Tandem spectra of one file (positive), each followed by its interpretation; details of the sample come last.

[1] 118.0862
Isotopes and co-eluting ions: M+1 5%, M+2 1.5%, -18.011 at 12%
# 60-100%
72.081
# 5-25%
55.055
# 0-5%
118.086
The ion is C5H12NO2+. Likely class: Carboxylic acids and derivatives. Estimated probability 1.00. Retention 4.6 min. Collision energy 40.
Assigned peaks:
m/z 55.055 C4H7+ (CH5NO2 lost)
m/z 72.081 C4H10N+ (CH2O2 lost)
m/z 118.086 C5H12NO2+ (precursor)

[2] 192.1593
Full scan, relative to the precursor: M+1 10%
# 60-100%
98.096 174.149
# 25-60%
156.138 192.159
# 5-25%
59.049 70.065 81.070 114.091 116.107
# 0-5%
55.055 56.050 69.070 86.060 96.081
Level 2: Triisopropanolamine | C9H21NO3 | [M+H]+ | CC(O)CN(CC(C)O)CC(C)O Stereochemistry is not determined. Retention 4.7 min. Collision energy 40.
Assigned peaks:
m/z 59.049 C3H7O+
m/z 81.070 C6H9+
m/z 96.081 C6H10N+ (C3H12O3 lost)
m/z 98.096 C6H12N+ (C3H10O3 lost)
m/z 114.091 C6H12NO+ (C3H10O2 lost)
m/z 116.107 C6H14NO+ (C3H8O2 lost)
m/z 156.138 C9H18NO+ (2 H2O lost)
m/z 174.149 C9H20NO2+ (H2O lost)
m/z 192.159 C9H22NO3+ (precursor)

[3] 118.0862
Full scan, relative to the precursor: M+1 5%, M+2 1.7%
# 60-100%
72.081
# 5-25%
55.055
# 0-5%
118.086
The ion is C5H12NO2+. Likely class: Carboxylic acids and derivatives. Estimated probability 1.00. Retention 4.8 min. Collision energy 40.
Assigned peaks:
m/z 55.055 C4H7+ (CH5NO2 lost)
m/z 72.081 C4H10N+ (CH2O2 lost)
m/z 118.086 C5H12NO2+ (precursor)

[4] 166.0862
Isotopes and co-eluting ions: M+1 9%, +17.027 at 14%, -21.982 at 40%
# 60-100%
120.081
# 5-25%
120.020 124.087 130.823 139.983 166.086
Ion C9H12NO2+, likely [M+H]+ of C9H11NO2; structure open. Estimated probability 0.95. Retention 4.8 min. Collision energy 40.
Candidates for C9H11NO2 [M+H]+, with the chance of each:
Phenylalanine, NC(Cc1ccccc1)C(=O)O 0.27
other 0.73
Assigned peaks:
m/z 120.081 C8H10N+ (CH2O2 lost)
m/z 166.086 C9H12NO2+ (precursor)

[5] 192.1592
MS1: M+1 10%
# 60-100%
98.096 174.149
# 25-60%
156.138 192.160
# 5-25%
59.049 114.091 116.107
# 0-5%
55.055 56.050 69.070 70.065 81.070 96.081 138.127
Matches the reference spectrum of Triisopropanolamine. Formula C9H21NO3, ion [M+H]+, structure CC(O)CN(CC(C)O)CC(C)O. Regioisomers cannot be ruled out by MS2. Retention 4.9 min. Collision energy 40.
Assigned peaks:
m/z 59.049 C3H7O+
m/z 81.070 C6H9+
m/z 96.081 C6H10N+ (C3H12O3 lost)
m/z 98.096 C6H12N+ (C3H10O3 lost)
m/z 114.091 C6H12NO+ (C3H10O2 lost)
m/z 116.107 C6H14NO+ (C3H8O2 lost)
m/z 138.127 C9H16N+ (3 H2O lost)
m/z 156.138 C9H18NO+ (2 H2O lost)
m/z 174.149 C9H20NO2+ (H2O lost)
m/z 192.160 C9H22NO3+ (precursor)

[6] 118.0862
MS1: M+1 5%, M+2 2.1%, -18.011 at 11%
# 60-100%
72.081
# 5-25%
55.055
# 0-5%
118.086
The ion is C5H12NO2+. Likely class: Carboxylic acids and derivatives. Estimated probability 1.00. Retention 5.0 min. Collision energy 40.
Assigned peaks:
m/z 55.055 C4H7+ (CH5NO2 lost)
m/z 72.081 C4H10N+ (CH2O2 lost)
m/z 118.086 C5H12NO2+ (precursor)

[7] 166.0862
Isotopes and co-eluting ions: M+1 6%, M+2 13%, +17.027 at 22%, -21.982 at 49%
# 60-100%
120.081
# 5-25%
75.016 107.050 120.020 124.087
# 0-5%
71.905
Ion C9H12NO2+, likely [M+H]+ of C9H11NO2; structure open. Estimated probability 0.95. Retention 5.0 min. Collision energy 40.
Candidates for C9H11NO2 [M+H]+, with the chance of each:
Phenylalanine, NC(Cc1ccccc1)C(=O)O 0.33
other 0.67
Assigned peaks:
m/z 107.050 C7H7O+ (C2H5NO lost)
m/z 120.081 C8H10N+ (CH2O2 lost)

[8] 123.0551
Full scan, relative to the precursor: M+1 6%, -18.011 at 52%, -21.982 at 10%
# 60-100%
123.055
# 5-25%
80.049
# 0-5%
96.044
Nicotinamide, NC(=O)c1cccnc1; C6H6N2O, [M+H]+. No standard was run. Likely class: Pyridines and derivatives. Estimated probability 0.93. Retention 5.0 min. Collision energy 40.
Candidates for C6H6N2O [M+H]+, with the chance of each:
Nicotinamide, NC(=O)c1cccnc1 0.93
Isonicotinamide, NC(=O)c1ccncc1 0.04
other 0.03
Assigned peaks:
m/z 80.049 C5H6N+ (HNCO lost)
m/z 96.044 C5H6NO+ (HCN lost)
m/z 123.055 C6H7N2O+ (precursor)

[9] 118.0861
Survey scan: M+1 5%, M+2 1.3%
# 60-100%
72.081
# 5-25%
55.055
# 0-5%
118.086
The ion is C5H12NO2+. Likely class: Carboxylic acids and derivatives. Estimated probability 1.00. Retention 5.1 min. Collision energy 40.
Assigned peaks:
m/z 55.055 C4H7+ (CH5NO2 lost)
m/z 72.081 C4H10N+ (CH2O2 lost)
m/z 118.086 C5H12NO2+ (precursor)

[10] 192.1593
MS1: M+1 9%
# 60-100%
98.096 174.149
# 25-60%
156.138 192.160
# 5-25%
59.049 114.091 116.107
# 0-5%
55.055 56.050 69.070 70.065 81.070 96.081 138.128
Level 2: Triisopropanolamine | C9H21NO3 | [M+H]+ | CC(O)CN(CC(C)O)CC(C)O Isomers are not excluded. Retention 5.3 min. Collision energy 40.
Assigned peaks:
m/z 59.049 C3H7O+
m/z 81.070 C6H9+
m/z 96.081 C6H10N+ (C3H12O3 lost)
m/z 98.096 C6H12N+ (C3H10O3 lost)
m/z 114.091 C6H12NO+ (C3H10O2 lost)
m/z 116.107 C6H14NO+ (C3H8O2 lost)
m/z 138.128 C9H16N+ (3 H2O lost)
m/z 156.138 C9H18NO+ (2 H2O lost)
m/z 174.149 C9H20NO2+ (H2O lost)
m/z 192.160 C9H22NO3+ (precursor)

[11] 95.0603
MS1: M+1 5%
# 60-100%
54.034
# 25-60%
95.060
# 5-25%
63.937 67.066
The ion is C5H7N2+. Estimated probability 0.98. Retention 5.3 min. Collision energy 40.
Assigned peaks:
m/z 54.034 C3H4N+ (C2H3N lost)
m/z 95.060 C5H7N2+ (precursor)

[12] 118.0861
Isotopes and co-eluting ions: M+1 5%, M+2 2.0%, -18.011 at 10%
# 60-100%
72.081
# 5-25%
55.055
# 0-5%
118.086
The ion is C5H12NO2+. Likely class: Carboxylic acids and derivatives. Estimated probability 1.00. Retention 5.3 min. Collision energy 40.
Assigned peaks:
m/z 55.055 C4H7+ (CH5NO2 lost)
m/z 72.081 C4H10N+ (CH2O2 lost)
m/z 118.086 C5H12NO2+ (precursor)

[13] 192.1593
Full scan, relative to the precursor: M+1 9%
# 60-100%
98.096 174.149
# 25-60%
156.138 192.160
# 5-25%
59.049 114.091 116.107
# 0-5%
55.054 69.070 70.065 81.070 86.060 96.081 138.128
[M+H]+ of Triisopropanolamine (C9H21NO3); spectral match. CC(O)CN(CC(C)O)CC(C)O. Retention 5.5 min. Collision energy 40.
Assigned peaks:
m/z 59.049 C3H7O+
m/z 81.070 C6H9+
m/z 96.081 C6H10N+ (C3H12O3 lost)
m/z 98.096 C6H12N+ (C3H10O3 lost)
m/z 114.091 C6H12NO+ (C3H10O2 lost)
m/z 116.107 C6H14NO+ (C3H8O2 lost)
m/z 138.128 C9H16N+ (3 H2O lost)
m/z 156.138 C9H18NO+ (2 H2O lost)
m/z 174.149 C9H20NO2+ (H2O lost)
m/z 192.160 C9H22NO3+ (precursor)

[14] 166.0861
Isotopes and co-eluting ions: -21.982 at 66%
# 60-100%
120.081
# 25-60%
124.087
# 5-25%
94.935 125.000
Ion C9H12NO2+, likely [M+H]+ of C9H11NO2; structure open. Estimated probability 0.90. Retention 5.6 min. Collision energy 40.
Candidates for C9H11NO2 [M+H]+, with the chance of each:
Phenylalanine, NC(Cc1ccccc1)C(=O)O 0.27
other 0.73
Assigned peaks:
m/z 120.081 C8H10N+ (CH2O2 lost)

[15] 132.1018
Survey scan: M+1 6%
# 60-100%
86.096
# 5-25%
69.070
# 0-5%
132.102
Ion C6H14NO2+, likely [M+H]+ of C6H13NO2; structure open. Likely class: Carboxylic acids and derivatives. Estimated probability 0.91. Retention 5.7 min. Collision energy 40.
Candidates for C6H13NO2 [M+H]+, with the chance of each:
Leucine, CC(C)CC(N)C(=O)O 0.34
Isoleucine, CCC(C)C(N)C(=O)O 0.08
Norleucine, CCCCC(N)C(=O)O 0.03
other 0.55
Assigned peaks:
m/z 69.070 C5H9+ (CH5NO2 lost)
m/z 86.096 C5H12N+ (CH2O2 lost)
m/z 132.102 C6H14NO2+ (precursor)

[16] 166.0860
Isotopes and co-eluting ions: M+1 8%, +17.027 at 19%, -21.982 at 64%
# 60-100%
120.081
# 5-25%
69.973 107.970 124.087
Ion C9H12NO2+, likely [M+H]+ of C9H11NO2; structure open. Estimated probability 0.95. Retention 5.8 min. Collision energy 40.
Candidates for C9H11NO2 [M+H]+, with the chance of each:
Phenylalanine, NC(Cc1ccccc1)C(=O)O 0.27
other 0.73
Assigned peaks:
m/z 120.081 C8H10N+ (CH2O2 lost)

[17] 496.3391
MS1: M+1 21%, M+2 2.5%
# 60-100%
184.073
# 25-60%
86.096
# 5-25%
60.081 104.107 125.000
lysophosphatidylcholine; LPC 16:0; C24H50NO7P; [M+H]+. Retention 5.8 min. Collision energy 40.
Assigned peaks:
m/z 60.081 C3H10N+
m/z 86.096 C5H12N+
m/z 104.107 C5H14NO+
m/z 125.000 C2H6O4P+
m/z 184.073 C5H15NO4P+

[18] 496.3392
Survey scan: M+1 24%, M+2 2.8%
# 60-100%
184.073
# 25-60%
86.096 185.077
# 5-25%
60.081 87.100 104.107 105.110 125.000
[M+H]+ of LPC 16:0, C24H50NO7P (rule-based lipid annotation). Retention 5.9 min. Collision energy 40.
Assigned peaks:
m/z 60.081 C3H10N+
m/z 86.096 C5H12N+
m/z 104.107 C5H14NO+
m/z 125.000 C2H6O4P+
m/z 184.073 C5H15NO4P+

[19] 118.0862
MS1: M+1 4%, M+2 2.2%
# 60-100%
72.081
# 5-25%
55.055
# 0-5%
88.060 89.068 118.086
The ion is C5H12NO2+. Likely class: Carboxylic acids and derivatives. Estimated probability 1.00. Retention 5.9 min. Collision energy 40.
Assigned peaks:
m/z 55.055 C4H7+ (CH5NO2 lost)
m/z 72.081 C4H10N+ (CH2O2 lost)
m/z 118.086 C5H12NO2+ (precursor)

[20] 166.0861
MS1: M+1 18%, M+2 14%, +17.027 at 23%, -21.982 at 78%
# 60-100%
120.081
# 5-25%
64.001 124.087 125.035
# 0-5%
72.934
Ion C9H12NO2+, likely [M+H]+ of C9H11NO2; structure open. Estimated probability 0.92. Retention 6.0 min. Collision energy 40.
Candidates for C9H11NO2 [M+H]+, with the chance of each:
Phenylalanine, NC(Cc1ccccc1)C(=O)O 0.27
other 0.73
Assigned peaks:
m/z 120.081 C8H10N+ (CH2O2 lost)

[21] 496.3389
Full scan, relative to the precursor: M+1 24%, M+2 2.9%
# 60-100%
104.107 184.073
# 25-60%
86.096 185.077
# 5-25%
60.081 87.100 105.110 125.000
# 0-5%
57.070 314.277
LPC 16:0, C24H50NO7P, [M+H]+; lysophosphatidylcholine by its class-specific fragments. Retention 6.1 min. Collision energy 40.
Assigned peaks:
m/z 60.081 C3H10N+
m/z 86.096 C5H12N+
m/z 104.107 C5H14NO+
m/z 125.000 C2H6O4P+
m/z 184.073 C5H15NO4P+

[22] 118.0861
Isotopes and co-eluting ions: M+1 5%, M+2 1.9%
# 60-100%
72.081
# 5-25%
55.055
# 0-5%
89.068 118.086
The ion is C5H12NO2+. Likely class: Carboxylic acids and derivatives. Estimated probability 1.00. Retention 6.1 min. Collision energy 40.
Assigned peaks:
m/z 55.055 C4H7+ (CH5NO2 lost)
m/z 72.081 C4H10N+ (CH2O2 lost)
m/z 118.086 C5H12NO2+ (precursor)

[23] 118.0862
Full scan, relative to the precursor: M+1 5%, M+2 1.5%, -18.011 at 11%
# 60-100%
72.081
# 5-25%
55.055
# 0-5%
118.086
The ion is C5H12NO2+. Likely class: Carboxylic acids and derivatives. Estimated probability 1.00. Retention 6.3 min. Collision energy 40.
Assigned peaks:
m/z 55.055 C4H7+ (CH5NO2 lost)
m/z 72.081 C4H10N+ (CH2O2 lost)
m/z 118.086 C5H12NO2+ (precursor)

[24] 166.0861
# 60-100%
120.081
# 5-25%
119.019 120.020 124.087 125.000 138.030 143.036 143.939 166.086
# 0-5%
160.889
Ion C9H12NO2+, likely [M+H]+ of C9H11NO2; structure open. Estimated probability 0.97. Retention 6.4 min. Collision energy 40.
Candidates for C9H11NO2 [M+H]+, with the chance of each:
Phenylalanine, NC(Cc1ccccc1)C(=O)O 0.17
other 0.83
Assigned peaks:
m/z 120.020 C7H4O2+•
m/z 120.081 C8H10N+ (CH2O2 lost)
m/z 166.086 C9H12NO2+ (precursor)

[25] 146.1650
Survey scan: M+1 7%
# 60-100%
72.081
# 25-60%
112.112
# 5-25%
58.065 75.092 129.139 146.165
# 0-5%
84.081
[M+H]+ of spermidine (C7H19N3); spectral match. NCCCCNCCCN. Belongs to Organic nitrogen compounds > Organonitrogen compounds. Retention 6.4 min. Collision energy 40.
Assigned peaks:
m/z 58.065 C3H8N+ (C4H12N2 lost)
m/z 72.081 C4H10N+ (C3H10N2 lost)
m/z 75.092 C3H11N2+ (C4H9N lost)
m/z 129.139 C7H17N2+ (NH3 lost)
m/z 146.165 C7H20N3+ (precursor)

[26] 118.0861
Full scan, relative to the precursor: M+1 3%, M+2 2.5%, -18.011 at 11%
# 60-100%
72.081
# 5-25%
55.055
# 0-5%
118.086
The ion is C5H12NO2+. Likely class: Carboxylic acids and derivatives. Estimated probability 1.00. Retention 6.5 min. Collision energy 40.
Assigned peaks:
m/z 55.055 C4H7+ (CH5NO2 lost)
m/z 72.081 C4H10N+ (CH2O2 lost)
m/z 118.086 C5H12NO2+ (precursor)

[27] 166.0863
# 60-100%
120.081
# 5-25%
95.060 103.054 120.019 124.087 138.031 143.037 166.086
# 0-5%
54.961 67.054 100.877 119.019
Ion C9H12NO2+, likely [M+H]+ of C9H11NO2; structure open. Estimated probability 0.95. Retention 6.5 min. Collision energy 40.
Candidates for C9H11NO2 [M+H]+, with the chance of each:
Phenylalanine, NC(Cc1ccccc1)C(=O)O 0.33
other 0.67
Assigned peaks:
m/z 67.054 C5H7+ (C4H5NO2 lost)
m/z 103.054 C8H7+ (CH5NO2 lost)
m/z 120.081 C8H10N+ (CH2O2 lost)
m/z 166.086 C9H12NO2+ (precursor)

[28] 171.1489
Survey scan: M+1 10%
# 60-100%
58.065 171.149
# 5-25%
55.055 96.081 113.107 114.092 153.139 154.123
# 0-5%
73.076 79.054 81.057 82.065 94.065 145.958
Ion C9H19N2O+, likely [M+H]+ of C9H18N2O; structure open. Estimated probability 0.98. Retention 6.6 min. Collision energy 40.
Candidates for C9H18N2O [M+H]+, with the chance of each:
CC1(C)CC(=NO)CC(C)(C)N1 0.38
other 0.62
Assigned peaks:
m/z 55.055 C4H7+
m/z 58.065 C3H8N+
m/z 96.081 C6H10N+ (C3H9NO lost)
m/z 113.107 C6H13N2+ (C3H6O lost)
m/z 114.092 C6H12NO+ (C3H7N lost)
m/z 153.139 C9H17N2+ (H2O lost)
m/z 154.123 C9H16NO+ (NH3 lost)
m/z 171.149 C9H19N2O+ (precursor)

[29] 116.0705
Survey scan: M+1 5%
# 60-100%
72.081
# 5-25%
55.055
The ion is C5H10NO2+. Estimated probability 1.00. Retention 6.7 min. Collision energy 40.
Assigned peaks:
m/z 55.055 C4H7+ (CH3NO2 lost)
m/z 72.081 C4H10N+ (CO2 lost)

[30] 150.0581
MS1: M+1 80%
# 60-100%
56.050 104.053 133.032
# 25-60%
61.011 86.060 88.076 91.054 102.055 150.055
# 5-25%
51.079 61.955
C5H11NO2S, [M+H]+: Methionine or an isomer (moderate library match). CSCCC(N)C(=O)O. Class: Organic acids and derivatives > Carboxylic acids and derivatives. Retention 6.7 min. Collision energy 40.
Assigned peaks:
m/z 56.050 C3H6N+ (C2H6O2S lost)
m/z 61.011 C2H5S+ (C3H7NO2 lost)
m/z 102.055 C4H8NO2+ (CH4S lost)
m/z 104.053 C4H10NS+ (CH2O2 lost)
m/z 133.032 C5H9O2S+ (NH3 lost)

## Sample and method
Organism: Mus musculus
Instrument: Thermo Q Exactive Orbitrap
Study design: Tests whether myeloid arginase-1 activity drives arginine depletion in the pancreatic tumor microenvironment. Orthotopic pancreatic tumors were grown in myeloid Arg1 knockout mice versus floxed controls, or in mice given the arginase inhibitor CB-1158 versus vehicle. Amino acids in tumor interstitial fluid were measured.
Run details: material: tumor interstitial fluid (pancreatic ductal adenocarcinoma); genotype: myeloid Arg1 knockout (LysM-Cre; Arg1fl/fl); chromatography: HILIC; XBridge Amide (100 x 4.6mm,3.5um)
Dataset: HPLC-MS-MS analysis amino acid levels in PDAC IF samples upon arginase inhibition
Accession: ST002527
